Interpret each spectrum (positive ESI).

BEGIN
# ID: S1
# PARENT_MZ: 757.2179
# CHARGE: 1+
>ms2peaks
85.0289 / 8 "C4H5O2+"
283.0598 / 55 "C16H11O5+"
313.0703 / 100 "C17H13O6+"
337.0703 / 66 "C19H13O6+"
361.0703 / 7 "C21H13O6+"
367.0809 / 53 "C20H15O7+"
379.0810 / 33 "C21H15O7+"
397.0916 / 43 "C21H17O8+"
415.1020 / 61 "C21H19O9+"
433.1127 / 23 "C21H21O10+"
END
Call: Ion formula C33H41O20+; adduct and structure open. (p = 1.00). RT = 4.0 min

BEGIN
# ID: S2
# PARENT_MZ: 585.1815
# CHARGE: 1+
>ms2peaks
127.0390 / 54
151.0389 / 100 "C8H7O3+"
279.0860 / 18 "C14H15O6+"
295.0809 / 18 "C14H15O7+"
313.0914 / 16 "C14H17O8+"
END
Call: Ion formula C26H33O15+; adduct and structure open. Class: Tannins. (p = 1.00). RT = 4.1 min

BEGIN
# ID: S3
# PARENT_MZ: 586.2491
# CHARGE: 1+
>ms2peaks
127.0390 / 33
151.0389 / 49 "C8H7O3+"
152.0423 / 20
177.0545 / 12 "C10H9O3+"
181.0858 / 14 "C10H13O3+"
191.0701 / 11 "C11H11O3+"
209.0807 / 100 "C11H13O4+"
279.0861 / 11 "C14H15O6+"
280.0894 / 12
314.0948 / 11 "C21H14O3+•"
END
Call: C27H40NO13+; most likely C27H36O13 as [M+NH4]+. No structure assigned. (p = 0.99). RT = 4.1 min.
Chance of each structure for C27H36O13 [M+NH4]+: Citrusin B, COc1cc(C(O)C(CO)Oc2c(OC)cc(C=CCO)cc2OC)ccc1OC1OC(CO)C(O)C(O)C1O 12% | Guaiacylglycerol beta-sinapyl ether 7-O-glucoside, COc1cc(C(OC2OC(CO)C(O)C(O)C2O)C(CO)Oc2c(OC)cc(C=CCO)cc2OC)ccc1O 7% | COc1cc(C(=O)OCC2OC(OCC(CO)Oc3ccc(CCCO)cc3OC)C(O)C(O)C2O)ccc1O 5% | not listed 76%

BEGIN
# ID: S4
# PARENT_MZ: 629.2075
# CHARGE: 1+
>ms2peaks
127.0391 / 100
137.0597 / 16 "C8H9O2+"
179.0703 / 42 "C10H11O3+"
323.1122 / 5 "C16H19O7+"
END
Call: Ion formula C28H37O16+; adduct and structure open. (p = 1.00). RT = 4.2 min

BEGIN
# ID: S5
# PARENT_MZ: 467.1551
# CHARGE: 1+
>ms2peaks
127.0391 / 100
137.0597 / 22 "C8H9O2+"
179.0702 / 34 "C10H11O3+"
467.1530 / 4 "C22H27O11+ (precursor)"
END
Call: Ion formula probably C22H27O11+. (p = 0.90). RT = 4.2 min

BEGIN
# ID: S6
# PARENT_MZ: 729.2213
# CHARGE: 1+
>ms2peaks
345.0784 / 4 "C12H18NaO10+"
347.0948 / 38 "C12H20NaO10+"
459.1476 / 25 "C18H28NaO12+"
489.1234 / 3 "C20H25O14+"
491.1371 / 29 "C18H28NaO14+"
603.1909 / 6
615.1529 / 6 "C24H32NaO17+"
617.1688 / 59 "C24H34NaO17+"
729.2205 / 100 "C30H42NaO19+ (precursor)"
END
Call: C30H42NaO19+; most likely C30H42O19 as [M+Na]+. No structure assigned. (p = 0.95). RT = 4.2 min

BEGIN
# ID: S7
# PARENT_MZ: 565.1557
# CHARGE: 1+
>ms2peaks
283.0598 / 79 "C16H11O5+"
313.0704 / 100 "C17H13O6+"
337.0703 / 81 "C19H13O6+"
349.0709 / 8
361.0703 / 14
367.0808 / 74 "C20H15O7+"
379.0811 / 45
397.0916 / 60 "C21H17O8+"
415.1022 / 77 "C21H19O9+"
433.1129 / 28 "C21H21O10+"
END
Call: C26H29O14+; most likely C26H28O14 as [M+H]+. No structure assigned. (p = 0.95). RT = 4.2 min.
Chance of each structure for C26H28O14 [M+H]+: O=c1cc(-c2ccc(O)cc2)oc2c(C3OC(CO)C(O)C(O)C3OC3OCC(O)C(O)C3O)c(O)cc(O)c12 34% | Isovitexin 2''-O-arabinoside, O=c1cc(-c2ccc(O)cc2)oc2cc(O)c(C3OC(CO)C(O)C(O)C3OC3OCC(O)C(O)C3O)c(O)c12 13% | not listed 53%

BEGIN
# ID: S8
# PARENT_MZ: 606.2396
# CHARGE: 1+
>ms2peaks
67.0549 / 7 "C5H7+"
69.0342 / 22 "C4H5O+"
95.0496 / 36 "C6H7O+"
113.0600 / 100 "C6H9O2+"
151.0391 / 53 "C8H7O3+"
279.0866 / 34 "C14H15O6+"
295.0822 / 7 "C14H15O7+"
297.0980 / 5
313.0912 / 28 "C14H17O8+"
459.1488 / 6 "C20H27O12+"
END
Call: C26H40NO15+; most likely C26H36O15 as [M+NH4]+. No structure assigned. (p = 0.93). RT = 4.2 min

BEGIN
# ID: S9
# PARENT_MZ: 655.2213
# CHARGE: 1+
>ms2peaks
381.1151 / 16 "C16H22NaO9+"
541.1499 / 6
543.1685 / 88 "C22H32NaO14+"
655.2203 / 100 "C28H40NaO16+ (precursor)"
END
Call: C28H40NaO16+; most likely C28H40O16 as [M+Na]+. No structure assigned. (p = 0.96). RT = 4.3 min

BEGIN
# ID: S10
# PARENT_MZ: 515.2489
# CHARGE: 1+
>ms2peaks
85.0290 / 16 "C4H5O2+"
95.0496 / 38 "C6H7O+"
99.0444 / 32 "C5H7O2+"
103.0393 / 15 "C4H7O3+"
127.0391 / 32
145.0497 / 18 "C6H9O4+"
153.0910 / 71 "C9H13O2+"
187.0601 / 9 "C8H11O5+"
191.1430 / 11 "C13H19O+"
209.1535 / 100 "C13H21O2+"
END
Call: Ion formula C25H39O11+; adduct and structure open. (p = 0.99). RT = 4.3 min

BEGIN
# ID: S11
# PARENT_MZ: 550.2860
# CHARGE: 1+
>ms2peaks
95.0495 / 13 "C6H7O+"
99.0444 / 15 "C5H7O2+"
103.0392 / 9 "C4H7O3+"
127.0391 / 15
145.0496 / 14 "C6H9O4+"
153.0909 / 31 "C9H13O2+"
167.1430 / 9 "C11H19O+"
173.1326 / 10 "C13H17+"
191.1429 / 9 "C13H19O+"
209.1535 / 100 "C13H21O2+"
END
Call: C25H44NO12+; most likely C25H40O12 as [M+NH4]+. No structure assigned. (p = 0.98). RT = 4.3 min

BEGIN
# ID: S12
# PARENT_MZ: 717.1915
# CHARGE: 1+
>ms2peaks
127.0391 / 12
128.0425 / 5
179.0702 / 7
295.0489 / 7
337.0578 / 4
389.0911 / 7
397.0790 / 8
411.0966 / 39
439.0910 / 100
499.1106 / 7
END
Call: No annotation. RT = 4.3 min

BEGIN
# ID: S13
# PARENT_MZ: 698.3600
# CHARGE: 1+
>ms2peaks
85.0290 / 21 "C4H5O2+"
103.0393 / 22 "C4H7O3+"
127.0390 / 37
145.0495 / 49 "C6H9O4+"
163.0601 / 47 "C6H11O5+"
177.1637 / 100 "C13H21+"
195.1743 / 24 "C13H23O+"
213.1848 / 44 "C13H25O2+"
289.0928 / 9 "C12H17O8+"
307.1027 / 23 "C12H19O9+"
END
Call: C31H56NO16+; most likely C31H52O16 as [M+NH4]+. No structure assigned. (p = 0.98). RT = 4.3 min

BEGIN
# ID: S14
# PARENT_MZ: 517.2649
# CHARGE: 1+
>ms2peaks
85.0289 / 9 "C4H5O2+"
103.0393 / 10 "C4H7O3+"
109.1014 / 23 "C8H13+"
127.0392 / 20
137.0960 / 18 "C9H13O+"
145.0496 / 16 "C6H9O4+"
155.1070 / 9 "C9H15O2+"
163.0601 / 9 "C6H11O5+"
193.1586 / 100 "C13H21O+"
211.1691 / 45 "C13H23O2+"
END
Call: C25H41O11+; most likely C25H40O11 as [M+H]+. No structure assigned. (p = 0.72). RT = 4.3 min

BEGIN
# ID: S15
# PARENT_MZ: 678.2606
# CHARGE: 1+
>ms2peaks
69.0342 / 9 "C4H5O+"
95.0495 / 25 "C6H7O+"
113.0599 / 49 "C6H9O2+"
207.0650 / 100 "C11H11O4+"
369.1175 / 5 "C17H21O9+"
END
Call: C29H44NO17+; most likely C29H40O17 as [M+NH4]+. No structure assigned. (p = 0.73). RT = 4.4 min

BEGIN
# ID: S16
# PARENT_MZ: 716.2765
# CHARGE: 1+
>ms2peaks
127.0390 / 5
137.0597 / 36 "C8H9O2+"
179.0702 / 100 "C10H11O3+"
209.0807 / 5 "C11H13O4+"
221.0809 / 5 "C12H13O4+"
263.0913 / 4 "C14H15O5+"
287.0916 / 4 "C16H15O5+"
305.1014 / 7 "C16H17O6+"
323.1124 / 21 "C16H19O7+"
END
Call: C32H46NO17+; most likely C32H42O17 as [M+NH4]+. No structure assigned. (p = 0.98). RT = 4.4 min

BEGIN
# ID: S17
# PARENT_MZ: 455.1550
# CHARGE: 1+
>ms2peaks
127.0390 / 5
147.0439 / 100 "C9H7O2+"
291.0860 / 24 "C15H15O6+"
309.0966 / 18 "C15H17O7+"
END
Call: Ion formula C21H27O11+; adduct and structure open. (p = 1.00). RT = 4.4 min

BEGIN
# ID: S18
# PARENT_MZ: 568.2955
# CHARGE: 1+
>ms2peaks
127.0390 / 31
135.1168 / 20 "C10H15+"
145.0494 / 31 "C6H9O4+"
163.0599 / 29 "C6H11O5+"
167.0701 / 100 "C9H11O3+"
175.0752 / 19 "C11H11O2+"
177.1637 / 25 "C13H21+"
341.1380 / 37
359.1481 / 21
371.1485 / 26
END
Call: C25H46NO13+; most likely C25H42O13 as [M+NH4]+. No structure assigned. (p = 0.94). RT = 4.4 min

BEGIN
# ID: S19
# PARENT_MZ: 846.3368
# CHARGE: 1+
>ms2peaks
69.0342 / 22 "C4H5O+"
95.0494 / 41 "C6H7O+"
113.0599 / 100 "C6H9O2+"
137.0597 / 63 "C8H9O2+"
177.0548 / 52 "C10H9O3+"
179.0702 / 93 "C10H11O3+"
203.0698 / 45 "C12H11O3+"
243.1003 / 21
261.1128 / 27 "C15H17O4+"
327.1218 / 22 "C19H19O5+"
END
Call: C38H56NO20+; most likely C38H52O20 as [M+NH4]+. No structure assigned. (p = 0.98). RT = 4.4 min

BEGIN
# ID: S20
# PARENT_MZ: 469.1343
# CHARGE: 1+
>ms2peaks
127.0390 / 39
181.0494 / 100 "C9H9O4+"
199.0599 / 6 "C9H11O5+"
325.0916 / 11 "C15H17O8+"
END
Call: Ion formula C21H25O12+; adduct and structure open. (p = 0.98). RT = 4.5 min

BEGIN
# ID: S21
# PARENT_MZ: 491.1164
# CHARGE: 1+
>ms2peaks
149.0209 / 15 "C6H6NaO3+"
347.1374 / 1
365.0840 / 16 "C15H18NaO9+"
491.1157 / 100 "C21H24NaO12+ (precursor)"
END
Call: Ion formula C21H24NaO12+; adduct and structure open. (p = 0.91). RT = 4.5 min.
Chance of each structure for C21H24O12 [M+Na]+: COc1cc(C(=O)OCC2OC(Oc3ccc(O)cc3O)C(O)C(O)C2O)cc(OC)c1O 37% | not listed 63%

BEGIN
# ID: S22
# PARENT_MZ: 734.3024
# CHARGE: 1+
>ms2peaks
137.0596 / 43 "C8H9O2+"
161.0598 / 21 "C10H9O2+"
187.0752 / 81 "C12H11O2+"
199.0752 / 23 "C13H11O2+"
205.0853 / 22 "C12H13O3+"
217.0859 / 22 "C13H13O3+"
309.1117 / 100 "C19H17O4+"
311.1274 / 23 "C19H19O4+"
321.1119 / 26 "C20H17O4+"
327.1224 / 63 "C19H19O5+"
END
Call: C36H48NO15+; most likely C36H44O15 as [M+NH4]+. No structure assigned. (p = 0.99). RT = 4.5 min

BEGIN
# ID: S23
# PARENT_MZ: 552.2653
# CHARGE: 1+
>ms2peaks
97.0650 / 27 "C6H9O+"
125.0597 / 58 "C7H9O2+"
143.0703 / 55 "C7H11O3+"
173.0961 / 49 "C12H13O+"
187.1116 / 46 "C13H15O+"
191.1066 / 25 "C12H15O2+"
205.1222 / 59 "C13H17O2+"
215.1066 / 79 "C14H15O2+"
233.1171 / 100 "C14H17O3+"
251.1275 / 50 "C14H19O4+"
END
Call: C24H42NO13+; most likely C24H38O13 as [M+NH4]+. No structure assigned. (p = 0.94). RT = 4.5 min

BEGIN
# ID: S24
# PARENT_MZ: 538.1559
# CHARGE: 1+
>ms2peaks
106.0290 / 45 "C6H4NO+"
109.0286 / 33 "C6H5O2+"
124.0394 / 95 "C6H6NO2+"
127.0390 / 75
137.0598 / 23 "C8H9O2+"
250.0706 / 70 "C12H12NO5+"
268.0814 / 60 "C12H14NO6+"
311.1272 / 18 "C19H19O4+"
350.1227 / 25 "C17H20NO7+"
412.1235 / 100 "C18H22NO10+"
END
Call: Ion formula C24H28NO13+; adduct and structure open. Class: Saccharolipids. (p = 0.99). RT = 4.5 min

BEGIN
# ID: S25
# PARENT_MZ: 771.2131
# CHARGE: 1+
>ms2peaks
177.0546 / 100 "C10H9O3+"
283.0598 / 39 "C16H11O5+"
313.0703 / 42 "C17H13O6+"
321.0973 / 6 "C16H17O7+"
337.0702 / 41 "C19H13O6+"
361.0699 / 6 "C21H13O6+"
367.0811 / 26 "C20H15O7+"
379.0811 / 37 "C21H15O7+"
397.0915 / 29 "C21H17O8+"
415.1020 / 27 "C21H19O9+"
END
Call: Ion formula C37H39O18+; adduct and structure open. Class: Flavonoids. (p = 1.00). RT = 4.5 min

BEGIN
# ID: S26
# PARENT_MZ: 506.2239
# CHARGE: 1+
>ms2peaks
61.0291 / 5 "C2H5O2+"
85.0289 / 100 "C4H5O2+"
91.0393 / 7 "C3H7O3+"
97.0288 / 23 "C5H5O2+"
109.0288 / 9 "C6H5O2+"
127.0391 / 44
137.0595 / 5 "C8H9O2+"
145.0495 / 83 "C6H9O4+"
163.0601 / 25 "C6H11O5+"
165.0910 / 38 "C10H13O2+"
END
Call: Level 3: related to the [M+NH4]+ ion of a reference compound, C=CCc1ccc(OC2OC(COC3OC(CO)C(O)C(O)C3O)C(O)C(O)C2O)c(O)c1, with +CH2 (+14.0157 Da). That gives C22H32O12 ([M+NH4]+). Reads as one more CH2 (methylated form or homolog). The link is tentative. RT = 4.6 min

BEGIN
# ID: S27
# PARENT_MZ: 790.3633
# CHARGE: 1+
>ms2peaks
70.0657 / 11 "C4H8N+"
112.0871 / 4 "C5H10N3+"
115.0867 / 7 "C5H11N2O+"
174.0549 / 3 "C10H8NO2+"
195.0762 / 5 "C9H11N2O3+"
316.1290 / 10 "C16H18N3O4+"
349.1185 / 4
762.3700 / 4 "C36H48N11O8+ loss of CO"
773.3358 / 4 "C37H45N10O9+ loss of NH3"
790.3619 / 100 "C37H48N11O9+ (precursor)"
END
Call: C37H48N11O9+; most likely C37H47N11O9 as [M+H]+. No structure assigned. Class: Carboxylic acids and derivatives. (p = 0.95). RT = 4.6 min

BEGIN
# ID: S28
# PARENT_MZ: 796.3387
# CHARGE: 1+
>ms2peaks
167.0702 / 18 "C9H11O3+"
181.0491 / 14 "C9H9O4+"
191.0702 / 100 "C11H11O3+"
209.0800 / 16 "C11H13O4+"
249.1118 / 11 "C14H17O4+"
330.1092 / 16 "C18H18O6+•"
383.1488 / 57 "C22H23O6+"
397.1642 / 48 "C23H25O6+"
401.1581 / 19
419.1693 / 12 "C22H27O8+"
END
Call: C38H54NO17+; most likely C38H50O17 as [M+NH4]+. No structure assigned. (p = 0.99). RT = 4.6 min

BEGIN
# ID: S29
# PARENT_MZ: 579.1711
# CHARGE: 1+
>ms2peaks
267.0648 / 73 "C16H11O4+"
297.0754 / 100 "C17H13O5+"
321.0754 / 79 "C19H13O5+"
333.0754 / 8
345.0756 / 13
351.0860 / 58 "C20H15O6+"
363.0857 / 42
381.0963 / 44 "C21H17O7+"
399.1069 / 47 "C21H19O8+"
417.1172 / 12 "C21H21O9+"
END
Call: C27H31O14+; most likely C27H30O14 as [M+H]+. No structure assigned. Class: Flavonoids. (p = 0.99). RT = 4.6 min

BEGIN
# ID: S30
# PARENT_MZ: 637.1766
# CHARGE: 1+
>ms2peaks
313.0699 / 19 "C17H13O6+"
319.1283 / 27
325.0703 / 86 "C18H13O6+"
337.0694 / 12
355.0808 / 100 "C19H15O7+"
379.0805 / 87 "C21H15O7+"
409.0915 / 55 "C22H17O8+"
421.0917 / 42
439.1022 / 46 "C23H19O9+"
457.1120 / 46 "C23H21O10+"
END
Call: C29H33O16+; most likely C29H32O16 as [M+H]+. No structure assigned. (p = 0.99). RT = 4.6 min

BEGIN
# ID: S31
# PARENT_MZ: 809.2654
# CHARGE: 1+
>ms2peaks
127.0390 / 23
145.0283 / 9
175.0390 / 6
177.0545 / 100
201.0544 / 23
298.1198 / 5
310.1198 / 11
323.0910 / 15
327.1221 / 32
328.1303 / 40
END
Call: Not annotated. RT = 4.7 min

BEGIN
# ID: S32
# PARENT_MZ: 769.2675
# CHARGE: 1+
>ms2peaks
175.0364 / 4 "C8H8NaO3+"
351.1056 / 9 "C15H20NaO8+"
363.1032 / 5
365.1198 / 8 "C16H22NaO8+"
381.1181 / 4 "C18H21O9+"
410.1324 / 17 "C21H23NaO7+•"
586.8706 / 3
607.2134 / 41 "C31H36NaO11+"
746.1990 / 3
769.2663 / 100 "C37H46NaO16+ (precursor)"
END
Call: C37H46NaO16+; most likely C37H46O16 as [M+Na]+. No structure assigned. (p = 0.96). RT = 4.7 min.
Chance of each structure for C37H46O16 [M+Na]+: COc1cc(C2OCC3C(c4cc(OC)c(OC(CO)C(O)c5ccc(OC6OC(CO)C(O)C(O)C6O)c(OC)c5)c(OC)c4)OCC23)ccc1O (in silico) 14% | COc1cc(C2OC(c3cc(OC)c(OC(CO)C(O)c4ccc(OC5OC(CO)C(O)C(O)C5O)c(OC)c4)c(OC)c3)C3COCC23)ccc1O 4% | not listed 82%

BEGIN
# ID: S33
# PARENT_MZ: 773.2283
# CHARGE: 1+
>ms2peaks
137.0594 / 12 "C8H9O2+"
179.0701 / 19 "C10H11O3+"
283.0597 / 59 "C16H11O5+"
313.0704 / 100 "C17H13O6+"
337.0704 / 73 "C19H13O6+"
361.0706 / 10 "C21H13O6+"
367.0808 / 59 "C20H15O7+"
379.0811 / 48 "C21H15O7+"
397.0914 / 49 "C21H17O8+"
415.1023 / 55 "C21H19O9+"
END
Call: C37H41O18+; most likely C37H40O18 as [M+H]+. No structure assigned. (p = 0.95). RT = 4.7 min

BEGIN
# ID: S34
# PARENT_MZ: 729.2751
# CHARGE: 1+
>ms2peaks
153.0545 / 60 "C8H9O3+"
167.0701 / 22 "C9H11O3+"
187.0753 / 8 "C12H11O2+"
229.0857 / 7 "C14H13O3+"
307.0960 / 42 "C19H15O4+"
319.0961 / 9 "C20H15O4+"
323.1274 / 8 "C20H19O4+"
339.1223 / 100 "C20H19O5+"
341.1382 / 11 "C20H21O5+"
351.1223 / 33 "C21H19O5+"
END
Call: Ion formula C37H45O15+; adduct and structure open. (p = 0.92). RT = 4.7 min

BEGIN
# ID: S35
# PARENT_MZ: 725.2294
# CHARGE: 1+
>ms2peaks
127.0391 / 13
147.0440 / 100 "C9H7O2+"
275.0912 / 15 "C15H15O5+"
END
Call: Ion formula C33H41O18+; adduct and structure open. (p = 0.99). RT = 4.7 min

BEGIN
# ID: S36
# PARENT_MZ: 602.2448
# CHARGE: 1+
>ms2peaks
67.0549 / 7 "C5H7+"
69.0342 / 19 "C4H5O+"
95.0496 / 36 "C6H7O+"
113.0600 / 100 "C6H9O2+"
147.0440 / 78 "C9H7O2+"
275.0910 / 7 "C15H15O5+"
293.1015 / 5 "C15H17O6+"
309.0970 / 4 "C15H17O7+"
END
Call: C27H40NO14+; most likely C27H36O14 as [M+NH4]+. No structure assigned. (p = 0.95). RT = 4.8 min

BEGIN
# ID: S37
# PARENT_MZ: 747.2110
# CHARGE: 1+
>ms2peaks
149.0209 / 6 "C6H6NaO3+"
185.0420 / 15 "C6H10NaO5+"
385.1255 / 5 "C19H22NaO7+"
459.1257 / 6 "C21H24NaO10+"
475.1221 / 6
539.1508 / 3 "C26H28NaO11+"
601.1520 / 28 "C27H30NaO14+"
621.1770 / 4
685.2035 / 3
747.2095 / 100 "C33H40NaO18+ (precursor)"
END
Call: C33H40NaO18+; most likely C33H40O18 as [M+Na]+. No structure assigned. (p = 0.98). RT = 4.8 min

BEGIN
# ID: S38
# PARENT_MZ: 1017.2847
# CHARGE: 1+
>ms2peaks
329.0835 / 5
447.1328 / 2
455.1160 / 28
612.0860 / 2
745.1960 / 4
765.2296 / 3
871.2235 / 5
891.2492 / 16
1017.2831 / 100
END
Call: Unassigned. RT = 4.9 min

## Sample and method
Organism: Saponaria officinalis
Instrument: Orbitrap Fusion
Material: leaf
Setting: botanical garden, adult live plants
Dataset: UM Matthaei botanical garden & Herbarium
